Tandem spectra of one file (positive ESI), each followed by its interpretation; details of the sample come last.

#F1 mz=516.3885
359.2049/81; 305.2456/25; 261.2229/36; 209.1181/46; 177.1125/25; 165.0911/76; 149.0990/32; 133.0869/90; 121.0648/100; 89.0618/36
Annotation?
Likely formula C28H50O7 ([M+NH4]+, ion C28H54NO7+). RT = 7.5 min.
Peak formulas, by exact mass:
121.0648 C8H9O+
209.1181 C12H17O3+
261.2229 C18H29O+
Chance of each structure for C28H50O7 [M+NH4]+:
CCCCCCCCCCc1ccc(OCCOCCOCCOCCOCCOCCO)cc1: 41%
CCCCCCCC(C)(C)c1ccc(OCCOCCOCCOCCOCCOCCO)cc1 (in silico): 5%
none of these: 54%

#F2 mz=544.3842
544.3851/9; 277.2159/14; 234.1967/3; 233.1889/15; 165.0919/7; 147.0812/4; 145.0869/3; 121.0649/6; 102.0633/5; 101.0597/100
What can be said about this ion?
Likely formula C29H50O8 ([M+NH4]+, ion C29H54NO8+). RT = 7.7 min.
Peak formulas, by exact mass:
101.0597 C5H9O2+
121.0649 C8H9O+
277.2159 C18H29O2+
544.3851 precursor

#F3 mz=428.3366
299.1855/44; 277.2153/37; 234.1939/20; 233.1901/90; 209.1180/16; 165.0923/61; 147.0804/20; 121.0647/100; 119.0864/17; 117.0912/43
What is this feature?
Likely formula C24H42O5 ([M+NH4]+, ion C24H46NO5+). RT = 7.7 min.
Peak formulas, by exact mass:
117.0912 C6H13O2+
119.0864 C9H11+
121.0647 C8H9O+
209.1180 C12H17O3+
233.1901 C16H25O+
299.1855 C16H27O5+
Chance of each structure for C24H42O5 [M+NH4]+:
CCOCCOCCOCCOCCOc1ccc(C(C)(C)CC(C)(C)C)cc1: 43%
CCCCCCCCc1ccc(OCCOCCOCCOCCOCC)cc1: 6%
none of these: 51%

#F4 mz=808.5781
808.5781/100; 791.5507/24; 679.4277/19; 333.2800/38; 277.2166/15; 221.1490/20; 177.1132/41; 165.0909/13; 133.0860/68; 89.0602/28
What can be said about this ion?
Likely formula C42H78O13 ([M+NH4]+, ion C42H82NO13+). RT = 7.8 min.
Peak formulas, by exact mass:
89.0602 C4H9O2+
277.2166 C18H29O2+
333.2800 C22H37O2+
679.4277 C34H63O13+
791.5507 C42H79O13+ (loss of NH3)
808.5781 precursor

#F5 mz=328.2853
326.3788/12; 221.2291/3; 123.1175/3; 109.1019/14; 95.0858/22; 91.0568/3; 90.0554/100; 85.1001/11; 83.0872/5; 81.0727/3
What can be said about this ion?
Ala-C16:0, C19H37NO3, [M+H]+, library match (level 2). SMILES CCCCCCCCCCCCCCCC(=O)NC(C)C(=O)O Branching and double-bond position are not determined by this spectrum. RT = 7.8 min.
Peak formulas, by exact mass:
90.0554 C3H8NO2+
95.0858 C7H11+
109.1019 C8H13+
123.1175 C9H15+

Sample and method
Instrument: maXis
Method: C18 RP-UHPLC, Bruker maXis Impact
Run type: blank
Title: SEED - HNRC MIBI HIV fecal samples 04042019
